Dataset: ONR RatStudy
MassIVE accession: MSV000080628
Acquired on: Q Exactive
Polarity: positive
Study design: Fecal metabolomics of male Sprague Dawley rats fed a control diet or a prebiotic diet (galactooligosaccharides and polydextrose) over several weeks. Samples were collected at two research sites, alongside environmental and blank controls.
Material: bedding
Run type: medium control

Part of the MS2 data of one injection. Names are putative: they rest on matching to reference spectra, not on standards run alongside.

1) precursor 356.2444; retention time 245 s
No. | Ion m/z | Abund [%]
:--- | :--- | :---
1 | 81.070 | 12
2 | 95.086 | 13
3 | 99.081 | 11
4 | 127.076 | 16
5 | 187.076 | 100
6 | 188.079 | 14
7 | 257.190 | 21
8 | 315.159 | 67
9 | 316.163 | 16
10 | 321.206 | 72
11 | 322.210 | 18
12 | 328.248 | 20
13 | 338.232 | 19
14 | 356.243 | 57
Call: The ion is C19H34NO5+. (p = 1.00).
Peaks:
81.070 = C6H9+
95.086 = C7H11+
99.081 = C6H11O+
127.076 = C7H11O2+
187.076 = C12H11O2+ (loss of C7H23NO3)
257.190 = C18H25O+ (loss of CH9NO4)
321.206 = C19H29O4+ (loss of H2O + NH3)
328.248 = C18H34NO4+ (loss of CO)
338.232 = C19H32NO4+ (loss of H2O)
356.243 = C19H34NO5+ precursor

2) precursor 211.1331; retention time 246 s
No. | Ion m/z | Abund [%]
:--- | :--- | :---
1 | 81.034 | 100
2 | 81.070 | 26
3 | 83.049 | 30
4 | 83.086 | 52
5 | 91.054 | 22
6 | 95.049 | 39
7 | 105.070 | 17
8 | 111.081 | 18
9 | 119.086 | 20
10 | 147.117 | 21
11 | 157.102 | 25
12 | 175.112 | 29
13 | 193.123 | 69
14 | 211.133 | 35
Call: The ion is C12H19O3+. (p = 1.00).
Peaks:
81.034 = C5H5O+ (loss of C7H14O2)
81.070 = C6H9+ (loss of C6H10O3)
83.049 = C5H7O+ (loss of C7H12O2)
83.086 = C6H11+ (loss of C6H8O3)
91.054 = C7H7+ (loss of C5H12O3)
95.049 = C6H7O+ (loss of C6H12O2)
105.070 = C8H9+ (loss of C4H10O3)
111.081 = C7H11O+ (loss of C5H8O2)
119.086 = C9H11+ (loss of C3H8O3)
147.117 = C11H15+ (loss of CH2O2 + H2O)
157.102 = C12H13+ (loss of 3 H2O)
175.112 = C12H15O+ (loss of 2 H2O)
193.123 = C12H17O2+ (loss of H2O)
211.133 = C12H19O3+ precursor

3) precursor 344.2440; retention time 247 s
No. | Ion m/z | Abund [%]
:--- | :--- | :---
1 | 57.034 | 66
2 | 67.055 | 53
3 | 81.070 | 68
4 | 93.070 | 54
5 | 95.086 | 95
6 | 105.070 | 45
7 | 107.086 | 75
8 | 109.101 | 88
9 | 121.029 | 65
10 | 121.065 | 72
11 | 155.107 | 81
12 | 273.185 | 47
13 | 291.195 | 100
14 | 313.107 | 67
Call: Likely formula C18H30O5 ([M+NH4]+, ion C18H34NO5+). (p = 0.93).
Peaks:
57.034 = C3H5O+
67.055 = C5H7+
81.070 = C6H9+
93.070 = C7H9+
95.086 = C7H11+
105.070 = C8H9+
107.086 = C8H11+
109.101 = C8H13+
121.029 = C7H5O2+
121.065 = C8H9O+
155.107 = C9H15O2+ (loss of C9H19NO3)
273.185 = C18H25O2+ (loss of H9NO3)
291.195 = C18H27O3+ (loss of 2 H2O + NH3)

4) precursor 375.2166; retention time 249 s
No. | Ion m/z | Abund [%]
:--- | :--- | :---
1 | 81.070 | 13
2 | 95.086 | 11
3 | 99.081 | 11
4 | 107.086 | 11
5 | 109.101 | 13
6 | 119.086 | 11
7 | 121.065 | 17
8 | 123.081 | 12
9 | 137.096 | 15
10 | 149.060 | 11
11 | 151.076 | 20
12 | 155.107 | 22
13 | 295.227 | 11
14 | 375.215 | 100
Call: The ion is C22H31O5+. (p = 0.98).
Peaks:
81.070 = C6H9+
95.086 = C7H11+
99.081 = C6H11O+
107.086 = C8H11+
109.101 = C8H13+
119.086 = C9H11+
121.065 = C8H9O+
123.081 = C8H11O+
137.096 = C9H13O+
149.060 = C9H9O2+
151.076 = C9H11O2+
155.107 = C9H15O2+
375.215 = C22H31O5+ precursor

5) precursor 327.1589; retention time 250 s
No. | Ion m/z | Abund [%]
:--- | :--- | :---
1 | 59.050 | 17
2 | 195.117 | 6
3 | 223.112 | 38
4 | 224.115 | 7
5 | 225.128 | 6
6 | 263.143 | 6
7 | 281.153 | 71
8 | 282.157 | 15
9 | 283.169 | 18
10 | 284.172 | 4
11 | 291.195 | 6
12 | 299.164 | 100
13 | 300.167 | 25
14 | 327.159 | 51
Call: The ion is C20H23O4+. (p = 1.00).
Peaks:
59.050 = C3H7O+
195.117 = C15H15+ (loss of C5H8O4)
223.112 = C16H15O+ (loss of C4H8O3)
225.128 = C16H17O+ (loss of C4H6O3)
263.143 = C19H19O+ (loss of CH2O2 + H2O)
281.153 = C19H21O2+ (loss of CH2O2)
283.169 = C19H23O2+ (loss of CO2)
299.164 = C19H23O3+ (loss of CO)
327.159 = C20H23O4+ precursor

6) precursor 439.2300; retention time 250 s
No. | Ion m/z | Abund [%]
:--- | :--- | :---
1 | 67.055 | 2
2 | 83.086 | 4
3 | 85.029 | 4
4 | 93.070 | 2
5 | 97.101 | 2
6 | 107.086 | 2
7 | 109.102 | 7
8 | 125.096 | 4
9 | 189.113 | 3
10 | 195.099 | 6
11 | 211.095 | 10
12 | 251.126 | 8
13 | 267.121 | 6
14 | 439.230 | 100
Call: Likely formula C21H36O8 ([M+Na]+, ion C21H36NaO8+). (p = 0.95).
Peaks:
67.055 = C5H7+
83.086 = C6H11+
85.029 = C4H5O2+
93.070 = C7H9+
97.101 = C7H13+
107.086 = C8H11+
109.102 = C8H13+
125.096 = C8H13O+
189.113 = C9H17O4+
195.099 = C9H16NaO3+
211.095 = C9H16NaO4+
251.126 = C12H20NaO4+ (loss of C9H16O4)
267.121 = C12H20NaO5+ (loss of C9H16O3)
439.230 = C21H36NaO8+ precursor

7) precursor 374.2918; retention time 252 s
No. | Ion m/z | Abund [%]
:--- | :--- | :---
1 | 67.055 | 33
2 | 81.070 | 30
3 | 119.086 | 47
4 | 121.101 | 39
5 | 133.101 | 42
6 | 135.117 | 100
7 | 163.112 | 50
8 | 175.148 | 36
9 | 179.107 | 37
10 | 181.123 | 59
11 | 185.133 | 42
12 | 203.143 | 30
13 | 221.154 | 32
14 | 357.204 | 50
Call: Likely formula C20H36O5 ([M+NH4]+, ion C20H40NO5+). (p = 0.91).
Peaks:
67.055 = C5H7+
81.070 = C6H9+
119.086 = C9H11+
121.101 = C9H13+
133.101 = C10H13+
135.117 = C10H15+
163.112 = C11H15O+
175.148 = C13H19+ (loss of C7H21NO5)
179.107 = C11H15O2+ (loss of C9H25NO3)
181.123 = C11H17O2+ (loss of C9H23NO3)
185.133 = C14H17+ (loss of C6H23NO5)
203.143 = C14H19O+ (loss of C6H21NO4)

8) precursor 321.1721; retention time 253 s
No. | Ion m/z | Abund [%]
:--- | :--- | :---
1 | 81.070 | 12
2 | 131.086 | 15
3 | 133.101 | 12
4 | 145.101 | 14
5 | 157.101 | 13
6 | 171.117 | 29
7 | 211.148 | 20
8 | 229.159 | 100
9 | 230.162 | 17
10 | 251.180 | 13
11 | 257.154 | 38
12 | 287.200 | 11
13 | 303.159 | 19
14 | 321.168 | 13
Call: Likely formula C18H24O5 ([M+H]+, ion C18H25O5+). (p = 0.94).
Peaks:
81.070 = C6H9+
131.086 = C10H11+ (loss of C8H14O5)
133.101 = C10H13+ (loss of C8H12O5)
145.101 = C11H13+ (loss of C7H12O5)
157.101 = C12H13+ (loss of C6H12O5)
171.117 = C13H15+ (loss of C5H10O5)
211.148 = C16H19+ (loss of C2H6O5)
229.159 = C16H21O+ (loss of C2H4O4)
257.154 = C17H21O2+ (loss of CH2O2 + H2O)
303.159 = C18H23O4+ (loss of H2O)
321.168 = C18H25O5+ precursor

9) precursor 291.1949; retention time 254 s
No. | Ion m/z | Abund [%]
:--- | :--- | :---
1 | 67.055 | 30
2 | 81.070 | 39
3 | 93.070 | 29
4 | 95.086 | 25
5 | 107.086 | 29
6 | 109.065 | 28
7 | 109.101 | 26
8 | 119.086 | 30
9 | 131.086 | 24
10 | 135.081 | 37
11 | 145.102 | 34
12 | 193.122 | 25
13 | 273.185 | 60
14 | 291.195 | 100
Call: The ion is C18H27O3+. (p = 1.00).
Peaks:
67.055 = C5H7+
81.070 = C6H9+
93.070 = C7H9+ (loss of C11H18O3)
95.086 = C7H11+ (loss of C11H16O3)
107.086 = C8H11+ (loss of C10H16O3)
109.065 = C7H9O+ (loss of C11H18O2)
109.101 = C8H13+ (loss of C10H14O3)
119.086 = C9H11+ (loss of C9H16O3)
131.086 = C10H11+ (loss of C8H16O3)
135.081 = C9H11O+ (loss of C9H16O2)
145.102 = C11H13+ (loss of C7H14O3)
193.122 = C12H17O2+ (loss of C6H10O)
273.185 = C18H25O2+ (loss of H2O)
291.195 = C18H27O3+ precursor

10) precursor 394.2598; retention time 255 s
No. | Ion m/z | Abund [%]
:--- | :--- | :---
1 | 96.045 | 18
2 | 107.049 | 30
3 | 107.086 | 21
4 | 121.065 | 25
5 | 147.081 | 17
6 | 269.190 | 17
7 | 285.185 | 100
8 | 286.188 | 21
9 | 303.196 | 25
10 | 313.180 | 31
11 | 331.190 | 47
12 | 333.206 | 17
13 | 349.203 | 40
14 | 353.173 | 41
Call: Likely formula C22H32O5 ([M+NH4]+, ion C22H36NO5+). (p = 0.92).
Chance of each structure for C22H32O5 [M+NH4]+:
CCOC1C=C(CCC2(C)C(C)CCC3(C)C(C(=O)O)=CCCC32)C(=O)O1, p=7%
CCOC1OC(=O)C2=C1C1(C)CCC3C(C)(C(=O)O)CCCC3(C)C1CC2 (in silico), p=4%
CCOC12CC3C(CCC4C(C)(C(=O)O)CCCC34C)C(C)C1=CC(=O)O2 (in silico), p=3%
something else, p=86%
Peaks:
107.049 = C7H7O+
107.086 = C8H11+
121.065 = C8H9O+
147.081 = C10H11O+
269.190 = C19H25O+ (loss of C3H11NO4)
285.185 = C19H25O2+ (loss of C3H11NO3)
303.196 = C19H27O3+ (loss of C3H9NO2)
313.180 = C20H25O3+ (loss of C2H11NO2)
331.190 = C20H27O4+ (loss of C2H9NO)
333.206 = C20H29O4+ (loss of C2H7NO)
349.203 = C20H29O5+ (loss of C2H7N)

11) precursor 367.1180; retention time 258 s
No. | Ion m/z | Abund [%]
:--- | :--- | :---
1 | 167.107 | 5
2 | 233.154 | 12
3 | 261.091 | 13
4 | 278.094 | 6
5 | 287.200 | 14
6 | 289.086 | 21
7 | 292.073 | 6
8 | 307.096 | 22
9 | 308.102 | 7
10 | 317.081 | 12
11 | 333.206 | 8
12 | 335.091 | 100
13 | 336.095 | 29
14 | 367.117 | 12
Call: Likely formula C21H18O6 ([M+H]+, ion C21H19O6+). (p = 0.93).
Peaks:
261.091 = C18H13O2+ (loss of C3H6O4)
289.086 = C19H13O3+ (loss of C2H6O3)
307.096 = C19H15O4+ (loss of C2H4O2)
317.081 = C20H13O4+ (loss of CH6O2)
335.091 = C20H15O5+ (loss of CH4O)
367.117 = C21H19O6+ precursor

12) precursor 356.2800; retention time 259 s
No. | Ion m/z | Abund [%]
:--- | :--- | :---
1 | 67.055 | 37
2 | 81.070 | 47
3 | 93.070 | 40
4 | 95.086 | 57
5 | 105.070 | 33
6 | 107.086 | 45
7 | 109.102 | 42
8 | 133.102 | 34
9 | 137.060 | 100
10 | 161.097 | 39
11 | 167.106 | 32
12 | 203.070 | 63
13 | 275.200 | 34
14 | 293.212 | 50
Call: Likely formula C20H34O4 ([M+NH4]+, ion C20H38NO4+). (p = 0.95).
Peaks:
67.055 = C5H7+
81.070 = C6H9+
93.070 = C7H9+
95.086 = C7H11+
105.070 = C8H9+
107.086 = C8H11+
109.102 = C8H13+
133.102 = C10H13+
137.060 = C8H9O2+
161.097 = C11H13O+ (loss of C9H25NO3)
167.106 = C10H15O2+ (loss of C10H23NO2)
275.200 = C18H27O2+ (loss of C2H11NO2)
293.212 = C18H29O3+ (loss of C2H9NO)

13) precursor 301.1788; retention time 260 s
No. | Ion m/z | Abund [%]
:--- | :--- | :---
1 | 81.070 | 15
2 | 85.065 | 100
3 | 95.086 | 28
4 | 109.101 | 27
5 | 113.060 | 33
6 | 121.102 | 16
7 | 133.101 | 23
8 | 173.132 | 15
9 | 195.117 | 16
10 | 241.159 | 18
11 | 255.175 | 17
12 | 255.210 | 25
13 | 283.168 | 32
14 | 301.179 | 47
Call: The ion is C19H25O3+. (p = 0.99).
Peaks:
81.070 = C6H9+
85.065 = C5H9O+
95.086 = C7H11+
109.101 = C8H13+ (loss of C11H12O3)
113.060 = C6H9O2+ (loss of C13H16O)
121.102 = C9H13+ (loss of C10H12O3)
133.101 = C10H13+ (loss of C9H12O3)
173.132 = C13H17+ (loss of C6H8O3)
195.117 = C15H15+ (loss of C4H10O3)
241.159 = C17H21O+ (loss of C2H4O2)
255.175 = C18H23O+ (loss of CH2O2)
283.168 = C19H23O2+ (loss of H2O)
301.179 = C19H25O3+ precursor

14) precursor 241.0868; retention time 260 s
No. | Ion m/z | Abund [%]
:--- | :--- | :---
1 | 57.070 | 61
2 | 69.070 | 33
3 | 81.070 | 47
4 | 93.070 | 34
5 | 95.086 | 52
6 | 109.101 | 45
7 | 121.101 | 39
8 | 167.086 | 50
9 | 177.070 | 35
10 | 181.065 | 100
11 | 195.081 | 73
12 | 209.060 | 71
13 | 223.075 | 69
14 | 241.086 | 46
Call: The ion is C15H13O3+. (p = 0.94).
Peaks:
93.070 = C7H9+ (loss of C8H4O3)
167.086 = C13H11+ (loss of C2H2O3)
177.070 = C14H9+ (loss of CH2O2 + H2O)
181.065 = C13H9O+ (loss of C2H4O2)
195.081 = C14H11O+ (loss of CH2O2)
209.060 = C14H9O2+ (loss of CH4O)
223.075 = C15H11O2+ (loss of H2O)
241.086 = C15H13O3+ precursor

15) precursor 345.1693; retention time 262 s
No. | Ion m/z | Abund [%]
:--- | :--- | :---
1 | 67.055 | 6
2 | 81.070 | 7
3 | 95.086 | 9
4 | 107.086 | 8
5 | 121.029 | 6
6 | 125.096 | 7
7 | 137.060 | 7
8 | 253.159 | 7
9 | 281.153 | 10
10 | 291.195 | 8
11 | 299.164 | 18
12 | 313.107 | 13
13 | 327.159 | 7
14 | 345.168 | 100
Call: The ion is C20H25O5+. (p = 0.95).
Peaks:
67.055 = C5H7+
81.070 = C6H9+
95.086 = C7H11+
107.086 = C8H11+
121.029 = C7H5O2+
125.096 = C8H13O+
137.060 = C8H9O2+
253.159 = C18H21O+ (loss of C2H4O4)
281.153 = C19H21O2+ (loss of CH2O2 + H2O)
299.164 = C19H23O3+ (loss of CH2O2)
327.159 = C20H23O4+ (loss of H2O)
345.168 = C20H25O5+ precursor

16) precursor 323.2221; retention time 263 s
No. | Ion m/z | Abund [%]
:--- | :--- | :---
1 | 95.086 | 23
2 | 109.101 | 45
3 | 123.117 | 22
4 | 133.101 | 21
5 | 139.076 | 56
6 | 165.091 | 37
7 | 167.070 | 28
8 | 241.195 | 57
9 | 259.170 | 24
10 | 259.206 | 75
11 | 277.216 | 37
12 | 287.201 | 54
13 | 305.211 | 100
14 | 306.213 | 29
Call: Likely formula C19H30O4 ([M+H]+, ion C19H31O4+). (p = 0.85).
Peaks:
95.086 = C7H11+
109.101 = C8H13+
123.117 = C9H15+
133.101 = C10H13+ (loss of C9H18O4)
139.076 = C8H11O2+ (loss of C11H20O2)
165.091 = C10H13O2+ (loss of C9H18O2)
167.070 = C9H11O3+ (loss of C10H20O)
241.195 = C18H25+ (loss of CH6O4)
259.170 = C17H23O2+ (loss of C2H8O2)
259.206 = C18H27O+ (loss of CH2O2 + H2O)
277.216 = C18H29O2+ (loss of CH2O2)
287.201 = C19H27O2+ (loss of 2 H2O)
305.211 = C19H29O3+ (loss of H2O)

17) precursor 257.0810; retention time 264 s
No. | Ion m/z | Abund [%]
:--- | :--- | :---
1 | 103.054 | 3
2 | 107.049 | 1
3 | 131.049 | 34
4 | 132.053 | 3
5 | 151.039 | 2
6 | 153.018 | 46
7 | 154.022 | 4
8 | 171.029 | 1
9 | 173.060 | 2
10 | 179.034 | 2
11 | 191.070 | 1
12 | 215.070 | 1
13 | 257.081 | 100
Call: C15H12O4, seen as [M+H]+. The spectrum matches Pinocembrin, O=C1CC(c2ccccc2)Oc2cc(O)cc(O)c21 (MSI level 2). Compound class: Phenylpropanoids and polyketides / Flavonoids.
Peaks:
103.054 = C8H7+ (loss of C7H6O4)
107.049 = C7H7O+ (loss of C8H6O3)
131.049 = C9H7O+ (loss of C6H6O3)
151.039 = C8H7O3+ (loss of C7H6O)
153.018 = C7H5O4+ (loss of C8H8)
173.060 = C11H9O2+ (loss of C4H4O2)
179.034 = C9H7O4+ (piece *C1CC(=O)c2c(O)cc(O)cc2O1)
191.070 = C11H11O3+ (loss of C4H2O)
215.070 = C13H11O3+ (loss of C2H2O)
257.081 = C15H13O4+ precursor

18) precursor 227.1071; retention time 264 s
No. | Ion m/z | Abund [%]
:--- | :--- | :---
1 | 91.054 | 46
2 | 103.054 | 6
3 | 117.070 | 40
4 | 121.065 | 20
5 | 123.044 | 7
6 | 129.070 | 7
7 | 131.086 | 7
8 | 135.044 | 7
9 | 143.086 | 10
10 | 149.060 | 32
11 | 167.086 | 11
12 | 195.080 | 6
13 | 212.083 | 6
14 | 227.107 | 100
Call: The ion is C15H15O2+. (p = 1.00).
Peaks:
91.054 = C7H7+ (loss of C8H8O2)
103.054 = C8H7+ (loss of C7H8O2)
117.070 = C9H9+ (loss of C6H6O2)
121.065 = C8H9O+ (loss of C7H6O)
123.044 = C7H7O2+ (loss of C8H8)
129.070 = C10H9+ (loss of C5H6O2)
131.086 = C10H11+ (loss of C5H4O2)
135.044 = C8H7O2+ (loss of C7H8)
143.086 = C11H11+ (loss of C4H4O2)
149.060 = C9H9O2+ (loss of C6H6)
167.086 = C13H11+ (loss of C2H4O2)
195.080 = C14H11O+ (loss of CH4O)
212.083 = C14H12O2+•
227.107 = C15H15O2+ precursor

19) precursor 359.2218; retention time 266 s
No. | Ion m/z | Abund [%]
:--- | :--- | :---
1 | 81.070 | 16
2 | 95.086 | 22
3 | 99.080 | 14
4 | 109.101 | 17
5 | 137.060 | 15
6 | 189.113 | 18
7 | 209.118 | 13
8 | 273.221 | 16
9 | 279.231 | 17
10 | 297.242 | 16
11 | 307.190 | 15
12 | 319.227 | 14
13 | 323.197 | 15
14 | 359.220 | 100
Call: The ion is C22H31O4+. (p = 1.00).
Peaks:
81.070 = C6H9+
95.086 = C7H11+
99.080 = C6H11O+
109.101 = C8H13+
137.060 = C8H9O2+
189.113 = C9H17O4+ (loss of C13H14)
209.118 = C12H17O3+ (loss of C10H14O)
273.221 = C19H29O+ (loss of C3H2O3)
307.190 = C18H27O4+ (loss of C4H4)
359.220 = C22H31O4+ precursor

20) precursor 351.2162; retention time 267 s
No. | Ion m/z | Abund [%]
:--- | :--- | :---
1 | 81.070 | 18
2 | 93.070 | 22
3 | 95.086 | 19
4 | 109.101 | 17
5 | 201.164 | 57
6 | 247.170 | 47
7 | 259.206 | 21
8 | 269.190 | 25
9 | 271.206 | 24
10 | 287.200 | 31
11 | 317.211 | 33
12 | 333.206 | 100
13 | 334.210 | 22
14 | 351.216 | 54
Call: The ion is C20H31O5+. (p = 1.00).
Peaks:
81.070 = C6H9+
93.070 = C7H9+
95.086 = C7H11+
109.101 = C8H13+
201.164 = C15H21+ (loss of C5H10O5)
247.170 = C16H23O2+ (loss of C4H8O3)
259.206 = C18H27O+ (loss of C2H4O4)
269.190 = C19H25O+ (loss of CH6O4)
271.206 = C19H27O+ (loss of CH4O4)
287.200 = C19H27O2+ (loss of CH2O2 + H2O)
333.206 = C20H29O4+ (loss of H2O)
351.216 = C20H31O5+ precursor

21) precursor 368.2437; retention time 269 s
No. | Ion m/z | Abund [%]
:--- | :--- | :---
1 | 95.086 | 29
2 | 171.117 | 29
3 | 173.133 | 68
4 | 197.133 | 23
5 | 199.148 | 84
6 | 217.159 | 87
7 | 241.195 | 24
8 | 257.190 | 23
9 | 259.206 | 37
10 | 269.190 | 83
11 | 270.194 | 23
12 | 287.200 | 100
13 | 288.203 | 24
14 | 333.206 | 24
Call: Likely formula C20H30O5 ([M+NH4]+, ion C20H34NO5+). (p = 0.98).
Peaks:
95.086 = C7H11+
171.117 = C13H15+ (loss of C7H19NO5)
173.133 = C13H17+ (loss of C7H17NO5)
197.133 = C15H17+ (loss of C5H17NO5)
199.148 = C15H19+ (loss of C5H15NO5)
217.159 = C15H21O+ (loss of C5H13NO4)
241.195 = C18H25+ (loss of C2H9NO5)
257.190 = C18H25O+ (loss of C2H9NO4)
259.206 = C18H27O+ (loss of C2H7NO4)
269.190 = C19H25O+ (loss of CH9NO4)
287.200 = C19H27O2+ (loss of CH7NO3)
333.206 = C20H29O4+ (loss of H2O + NH3)

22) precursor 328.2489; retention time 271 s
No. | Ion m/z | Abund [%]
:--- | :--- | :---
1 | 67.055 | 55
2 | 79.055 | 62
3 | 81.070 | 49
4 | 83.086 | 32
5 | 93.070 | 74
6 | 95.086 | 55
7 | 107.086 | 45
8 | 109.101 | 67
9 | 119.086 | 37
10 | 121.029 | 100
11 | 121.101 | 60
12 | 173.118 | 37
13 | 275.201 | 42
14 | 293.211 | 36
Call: Likely formula C18H30O4 ([M+NH4]+, ion C18H34NO4+). (p = 0.95).
Peaks:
67.055 = C5H7+
79.055 = C6H7+
81.070 = C6H9+
83.086 = C6H11+
93.070 = C7H9+
95.086 = C7H11+
107.086 = C8H11+
109.101 = C8H13+
119.086 = C9H11+
121.029 = C7H5O2+
121.101 = C9H13+
173.118 = C9H17O3+ (loss of C9H17NO)
275.201 = C18H27O2+ (loss of 2 H2O + NH3)
293.211 = C18H29O3+ (loss of H2O + NH3)

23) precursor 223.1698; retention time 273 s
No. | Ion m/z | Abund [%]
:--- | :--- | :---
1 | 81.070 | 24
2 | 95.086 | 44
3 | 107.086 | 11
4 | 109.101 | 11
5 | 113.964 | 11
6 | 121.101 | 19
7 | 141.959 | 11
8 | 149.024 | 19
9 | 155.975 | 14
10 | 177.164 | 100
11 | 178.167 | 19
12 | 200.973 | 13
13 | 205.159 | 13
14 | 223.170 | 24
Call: Likely formula C14H22O2 ([M+H]+, ion C14H23O2+). (p = 0.95).
Chance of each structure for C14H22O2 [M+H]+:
CC(C)=CCCC1=CCCC(C)(C(=O)O)C1, p=5%
CC1CCC2C(CCC3COC(=O)C32C)C1, p=4%
14-oxadispiro[5.0.67.26]pentadecan-15-one, O=C1OC2(CCCCCC2)C12CCCCC2, p=3%
2,2,9-trimethyl-11-oxatricyclo[7.2.1.01,6]dodecan-10-one, CC12CCC3CCCC(C)(C)C3(C1)OC2=O, p=3%
something else, p=85%
Peaks:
81.070 = C6H9+ (loss of C8H14O2)
95.086 = C7H11+ (loss of C7H12O2)
107.086 = C8H11+ (loss of C6H12O2)
109.101 = C8H13+ (loss of C6H10O2)
121.101 = C9H13+ (loss of C5H10O2)
177.164 = C13H21+ (loss of CH2O2)
205.159 = C14H21O+ (loss of H2O)
223.170 = C14H23O2+ precursor

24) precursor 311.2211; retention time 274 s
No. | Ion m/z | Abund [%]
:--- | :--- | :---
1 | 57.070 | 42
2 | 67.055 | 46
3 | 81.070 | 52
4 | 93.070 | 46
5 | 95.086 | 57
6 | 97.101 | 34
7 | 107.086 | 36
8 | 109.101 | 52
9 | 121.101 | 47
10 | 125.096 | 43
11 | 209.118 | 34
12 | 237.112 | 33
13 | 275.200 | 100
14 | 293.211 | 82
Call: The ion is C18H31O4+. (p = 1.00).
Peaks:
57.070 = C4H9+
67.055 = C5H7+
81.070 = C6H9+
93.070 = C7H9+
95.086 = C7H11+
97.101 = C7H13+
107.086 = C8H11+
109.101 = C8H13+
121.101 = C9H13+ (loss of C9H18O4)
125.096 = C8H13O+ (loss of C10H18O3)
209.118 = C12H17O3+ (loss of C6H14O)
275.200 = C18H27O2+ (loss of 2 H2O)
293.211 = C18H29O3+ (loss of H2O)

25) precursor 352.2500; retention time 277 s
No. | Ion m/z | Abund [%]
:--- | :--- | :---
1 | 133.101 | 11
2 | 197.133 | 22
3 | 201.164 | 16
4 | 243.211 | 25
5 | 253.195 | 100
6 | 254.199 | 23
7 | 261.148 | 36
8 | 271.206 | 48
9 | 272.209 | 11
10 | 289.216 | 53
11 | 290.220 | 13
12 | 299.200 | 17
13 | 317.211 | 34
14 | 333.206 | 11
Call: Likely formula C20H30O4 ([M+NH4]+, ion C20H34NO4+). (p = 0.98).
Peaks:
133.101 = C10H13+
201.164 = C15H21+ (loss of C5H13NO4)
243.211 = C18H27+ (loss of C2H7NO4)
253.195 = C19H25+ (loss of CH9NO4)
271.206 = C19H27O+ (loss of CH7NO3)
289.216 = C19H29O2+ (loss of CH5NO2)
299.200 = C20H27O2+ (loss of 2 H2O + NH3)
317.211 = C20H29O3+ (loss of H2O + NH3)

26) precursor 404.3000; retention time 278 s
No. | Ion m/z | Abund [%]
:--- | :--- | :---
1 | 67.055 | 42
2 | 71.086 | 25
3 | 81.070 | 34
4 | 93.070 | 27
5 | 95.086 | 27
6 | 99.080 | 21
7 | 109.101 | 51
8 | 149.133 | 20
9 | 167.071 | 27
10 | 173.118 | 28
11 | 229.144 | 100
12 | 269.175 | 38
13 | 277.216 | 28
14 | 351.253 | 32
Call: Likely formula C21H38O6 ([M+NH4]+, ion C21H42NO6+). (p = 0.96).
Peaks:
67.055 = C5H7+
71.086 = C5H11+
81.070 = C6H9+
93.070 = C7H9+
95.086 = C7H11+
99.080 = C6H11O+
109.101 = C8H13+
149.133 = C11H17+
167.071 = C9H11O3+
173.118 = C9H17O3+
229.144 = C12H21O4+ (loss of C9H21NO2)
277.216 = C18H29O2+ (loss of C3H13NO4)
351.253 = C21H35O4+ (loss of 2 H2O + NH3)

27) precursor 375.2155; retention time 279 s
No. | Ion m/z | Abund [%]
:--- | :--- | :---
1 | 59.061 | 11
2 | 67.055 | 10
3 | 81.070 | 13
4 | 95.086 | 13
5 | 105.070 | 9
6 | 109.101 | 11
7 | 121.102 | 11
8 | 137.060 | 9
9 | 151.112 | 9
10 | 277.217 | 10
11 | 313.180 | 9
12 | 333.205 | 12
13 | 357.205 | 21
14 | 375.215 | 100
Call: Best ion formula, uncertain: C22H31O5+. (p = 0.86).
Peaks:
67.055 = C5H7+
81.070 = C6H9+
95.086 = C7H11+
105.070 = C8H9+
109.101 = C8H13+
121.102 = C9H13+
137.060 = C8H9O2+
151.112 = C10H15O+
277.217 = C18H29O2+ (loss of C4H2O3)
313.180 = C20H25O3+ (loss of C2H6O2)
333.205 = C20H29O4+ (loss of C2H2O)
357.205 = C22H29O4+ (loss of H2O)
375.215 = C22H31O5+ precursor

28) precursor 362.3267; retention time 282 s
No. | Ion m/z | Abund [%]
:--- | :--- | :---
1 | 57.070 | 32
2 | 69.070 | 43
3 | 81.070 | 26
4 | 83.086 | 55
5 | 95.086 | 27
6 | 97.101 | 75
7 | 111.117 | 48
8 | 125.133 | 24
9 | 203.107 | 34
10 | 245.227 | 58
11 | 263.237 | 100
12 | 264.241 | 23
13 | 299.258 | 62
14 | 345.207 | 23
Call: Likely formula C20H40O4 ([M+NH4]+, ion C20H44NO4+). Likely class: Fatty Acyls. (p = 0.93).
Peaks:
57.070 = C4H9+
69.070 = C5H9+
81.070 = C6H9+
83.086 = C6H11+
95.086 = C7H11+
97.101 = C7H13+
111.117 = C8H15+
125.133 = C9H17+
245.227 = C18H29+ (loss of C2H15NO4)
263.237 = C18H31O+ (loss of C2H13NO3)
299.258 = C18H35O3+ (loss of C2H9NO)

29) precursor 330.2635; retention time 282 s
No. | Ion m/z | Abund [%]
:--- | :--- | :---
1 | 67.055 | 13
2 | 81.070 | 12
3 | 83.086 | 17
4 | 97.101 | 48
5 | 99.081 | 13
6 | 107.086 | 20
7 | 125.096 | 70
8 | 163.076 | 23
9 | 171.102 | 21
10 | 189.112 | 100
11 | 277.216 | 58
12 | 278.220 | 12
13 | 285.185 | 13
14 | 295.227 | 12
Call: Likely formula C18H32O4 ([M+NH4]+, ion C18H36NO4+). Likely class: Fatty Acyls. (p = 0.98).
Peaks:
67.055 = C5H7+
81.070 = C6H9+
83.086 = C6H11+
97.101 = C7H13+
99.081 = C6H11O+
107.086 = C8H11+
125.096 = C8H13O+
163.076 = C10H11O2+ (loss of C8H25NO2)
171.102 = C9H15O3+ (loss of C9H21NO)
189.112 = C9H17O4+ (loss of C9H19N)
277.216 = C18H29O2+ (loss of 2 H2O + NH3)
295.227 = C18H31O3+ (loss of H2O + NH3)

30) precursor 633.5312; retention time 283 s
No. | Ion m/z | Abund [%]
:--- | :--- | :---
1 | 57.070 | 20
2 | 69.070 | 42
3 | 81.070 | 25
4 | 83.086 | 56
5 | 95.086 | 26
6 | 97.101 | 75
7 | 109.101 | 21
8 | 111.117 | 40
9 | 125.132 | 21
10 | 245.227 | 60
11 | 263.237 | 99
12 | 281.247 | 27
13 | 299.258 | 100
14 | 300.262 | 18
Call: The ion is C36H73O8+. Likely class: Fatty Acyls. (p = 0.99).
Peaks:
57.070 = C4H9+
69.070 = C5H9+
81.070 = C6H9+
83.086 = C6H11+
95.086 = C7H11+
97.101 = C7H13+
109.101 = C8H13+
111.117 = C8H15+
125.132 = C9H17+
245.227 = C18H29+
263.237 = C18H31O+
281.247 = C18H33O2+
299.258 = C18H35O3+

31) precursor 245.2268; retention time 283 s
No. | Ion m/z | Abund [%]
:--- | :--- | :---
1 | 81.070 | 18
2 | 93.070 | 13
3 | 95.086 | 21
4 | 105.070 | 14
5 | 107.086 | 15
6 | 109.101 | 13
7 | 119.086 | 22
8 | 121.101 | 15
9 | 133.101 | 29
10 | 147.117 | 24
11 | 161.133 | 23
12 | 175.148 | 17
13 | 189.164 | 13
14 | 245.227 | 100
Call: The ion is C18H29+. (p = 1.00).
Peaks:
81.070 = C6H9+ (loss of C12H20)
93.070 = C7H9+ (loss of C11H20)
95.086 = C7H11+ (loss of C11H18)
105.070 = C8H9+ (loss of C10H20)
107.086 = C8H11+ (loss of C10H18)
109.101 = C8H13+ (loss of C10H16)
119.086 = C9H11+ (loss of C9H18)
121.101 = C9H13+ (loss of C9H16)
133.101 = C10H13+ (loss of C8H16)
147.117 = C11H15+ (loss of C7H14)
161.133 = C12H17+ (loss of C6H12)
175.148 = C13H19+ (loss of C5H10)
189.164 = C14H21+ (loss of C4H8)
245.227 = C18H29+ precursor

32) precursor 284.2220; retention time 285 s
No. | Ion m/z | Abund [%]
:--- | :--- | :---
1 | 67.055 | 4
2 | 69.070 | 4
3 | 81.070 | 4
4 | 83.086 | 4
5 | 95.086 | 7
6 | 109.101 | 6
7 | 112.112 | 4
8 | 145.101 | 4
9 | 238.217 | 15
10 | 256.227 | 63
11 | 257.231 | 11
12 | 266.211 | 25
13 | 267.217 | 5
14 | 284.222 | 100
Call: The ion is C16H30NO3+. (p = 0.96).
Peaks:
67.055 = C5H7+
69.070 = C5H9+
81.070 = C6H9+
83.086 = C6H11+
95.086 = C7H11+ (loss of C9H19NO3)
109.101 = C8H13+ (loss of C8H17NO3)
112.112 = C7H14N+ (loss of C9H16O3)
145.101 = C11H13+ (loss of C5H17NO3)
238.217 = C15H28NO+ (loss of CH2O2)
256.227 = C15H30NO2+ (loss of CO)
266.211 = C16H28NO2+ (loss of H2O)
284.222 = C16H30NO3+ precursor

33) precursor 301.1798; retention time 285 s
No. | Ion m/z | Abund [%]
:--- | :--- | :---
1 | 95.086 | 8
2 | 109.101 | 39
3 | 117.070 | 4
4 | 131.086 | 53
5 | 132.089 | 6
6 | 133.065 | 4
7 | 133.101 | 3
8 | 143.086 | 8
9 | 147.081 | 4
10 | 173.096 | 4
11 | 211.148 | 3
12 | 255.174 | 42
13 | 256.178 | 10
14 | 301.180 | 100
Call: The ion is C19H25O3+. Likely class: Prenol lipids. (p = 1.00).
Peaks:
95.086 = C7H11+
109.101 = C8H13+ (loss of C11H12O3)
117.070 = C9H9+ (loss of C10H16O3)
131.086 = C10H11+ (loss of C9H14O3)
133.065 = C9H9O+ (loss of C10H16O2)
133.101 = C10H13+ (loss of C9H12O3)
143.086 = C11H11+ (loss of C8H14O3)
147.081 = C10H11O+ (loss of C9H14O2)
173.096 = C12H13O+ (loss of C7H12O2)
211.148 = C16H19+ (loss of C3H6O3)
255.174 = C18H23O+ (loss of CH2O2)
301.180 = C19H25O3+ precursor
